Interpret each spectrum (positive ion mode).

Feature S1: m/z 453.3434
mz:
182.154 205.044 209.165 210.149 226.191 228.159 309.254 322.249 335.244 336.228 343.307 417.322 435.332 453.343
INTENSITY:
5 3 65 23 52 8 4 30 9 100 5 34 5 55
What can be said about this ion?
Best ion formula, uncertain: C24H45N4O4+. (p = 0.89). Retention time: 129 s.
Peak formulas, by exact mass: 453.343: C24H45N4O4+ (precursor); 417.322: C24H41N4O2+ (loss of 2 H2O); 343.307: C18H39N4O2+; 336.228: C18H30N3O3+; 335.244: C18H31N4O2+; 322.249: C18H32N3O2+; 309.254: C18H33N2O2+; 228.159: C12H22NO3+; 226.191: C12H24N3O+; 210.149: C12H20NO2+; 209.165: C12H21N2O+; 182.154: C11H20NO+

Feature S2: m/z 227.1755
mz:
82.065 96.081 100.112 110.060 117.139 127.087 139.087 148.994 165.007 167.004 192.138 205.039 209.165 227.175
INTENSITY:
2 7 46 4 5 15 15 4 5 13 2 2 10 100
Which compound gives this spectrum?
Ion formula C12H23N2O2+; adduct and structure open. (p = 0.95). Retention time: 134 s.
Peak formulas, by exact mass: 227.175: C12H23N2O2+ (precursor); 209.165: C12H21N2O+ (loss of H2O); 192.138: C12H18NO+ (loss of H2O + NH3); 139.087: C7H11N2O+ (loss of C5H12O); 127.087: C6H11N2O+; 117.139: C6H17N2+; 110.060: C6H8NO+; 100.112: C6H14N+; 96.081: C6H10N+; 82.065: C5H8N+

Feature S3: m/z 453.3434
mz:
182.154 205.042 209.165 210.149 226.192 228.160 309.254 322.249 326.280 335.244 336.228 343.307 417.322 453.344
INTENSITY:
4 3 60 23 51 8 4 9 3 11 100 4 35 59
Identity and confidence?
Best ion formula, uncertain: C24H45N4O4+. (p = 0.89). Retention time: 163 s.
Peak formulas, by exact mass: 453.344: C24H45N4O4+ (precursor); 417.322: C24H41N4O2+ (loss of 2 H2O); 336.228: C18H30N3O3+; 335.244: C18H31N4O2+; 322.249: C18H32N3O2+; 309.254: C18H33N2O2+; 228.160: C12H22NO3+; 226.192: C12H24N3O+; 210.149: C12H20NO2+; 209.165: C12H21N2O+

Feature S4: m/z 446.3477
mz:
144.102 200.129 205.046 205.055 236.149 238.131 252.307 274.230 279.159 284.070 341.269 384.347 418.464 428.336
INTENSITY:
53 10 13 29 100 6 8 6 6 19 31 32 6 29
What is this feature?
lyso-DGTS or lyso-DGTA betaine lipid; LDGTS 14:0; C24H47NO6; [M+H]+. Branching and the place of the chain on the backbone are not determined. Retention time: 1050 s.
Peak formulas, by exact mass: 428.336: C24H46NO5+ (loss of H2O); 384.347: C23H46NO3+ (loss of CH2O3); 341.269: C20H37O4+; 236.149: C10H22NO5+; 200.129: C10H18NO3+; 144.102: C7H14NO2+

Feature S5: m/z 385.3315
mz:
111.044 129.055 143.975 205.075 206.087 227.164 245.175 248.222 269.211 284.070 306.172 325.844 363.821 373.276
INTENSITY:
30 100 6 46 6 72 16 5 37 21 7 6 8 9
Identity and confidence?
Likely formula C23H44O4 ([M+H]+, ion C23H45O4+). Likely class: Fatty Acyls. (p = 0.96). Retention time: 1344 s.
Peak formulas, by exact mass: 269.211: C16H29O3+; 245.175: C13H25O4+; 227.164: C13H23O3+; 129.055: C6H9O3+; 111.044: C6H7O2+
Possible structures for C23H44O4 [M+H]+ (probability): 6-O-decyl 1-O-heptyl hexanedioate, CCCCCCCCCCOC(=O)CCCCC(=O)OCCCCCCC 0.46; something else 0.54

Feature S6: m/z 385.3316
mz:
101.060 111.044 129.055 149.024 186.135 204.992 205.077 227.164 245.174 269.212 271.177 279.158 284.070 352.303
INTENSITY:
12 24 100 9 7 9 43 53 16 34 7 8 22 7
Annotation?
Likely formula C23H44O4 ([M+H]+, ion C23H45O4+). (p = 0.93). Retention time: 1378 s.
Peak formulas, by exact mass: 269.212: C16H29O3+; 245.174: C13H25O4+; 227.164: C13H23O3+; 129.055: C6H9O3+; 111.044: C6H7O2+; 101.060: C5H9O2+
Possible structures for C23H44O4 [M+H]+ (probability): 6-O-decyl 1-O-heptyl hexanedioate, CCCCCCCCCCOC(=O)CCCCC(=O)OCCCCCCC 0.46; something else 0.54

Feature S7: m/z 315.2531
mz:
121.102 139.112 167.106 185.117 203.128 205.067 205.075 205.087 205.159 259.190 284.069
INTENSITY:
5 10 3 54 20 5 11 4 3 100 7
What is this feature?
Tentative: Dibutyl sebacate (C18H34O4, [M+H]+), CCCCOC(=O)CCCCCCCCC(=O)OCCCC, or a close isomer. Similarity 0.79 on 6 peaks. Retention time: 1819 s.
Peak formulas, by exact mass: 259.190: C14H27O4+ (loss of C4H8); 203.128: C10H19O4+; 185.117: C10H17O3+; 167.106: C10H15O2+; 139.112: C9H15O+; 121.102: C9H13+

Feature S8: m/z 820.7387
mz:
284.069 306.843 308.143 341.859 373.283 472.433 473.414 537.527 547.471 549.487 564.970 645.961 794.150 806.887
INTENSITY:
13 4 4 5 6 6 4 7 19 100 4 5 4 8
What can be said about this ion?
Lipid: TG 48:2 (C51H94O6, [M+NH4]+). Only the total of carbons and double bonds is known. Retention time: 1841 s.
Peak formulas, by exact mass: 549.487: C35H65O4+; 547.471: C35H63O4+

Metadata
Sample origin: Chlorella sorokiniana
MS platform: LTQ Orbitrap
Material: culture
Extract: methanol
Title: Thesis - Chapter 3: Extraction Solvent
Repository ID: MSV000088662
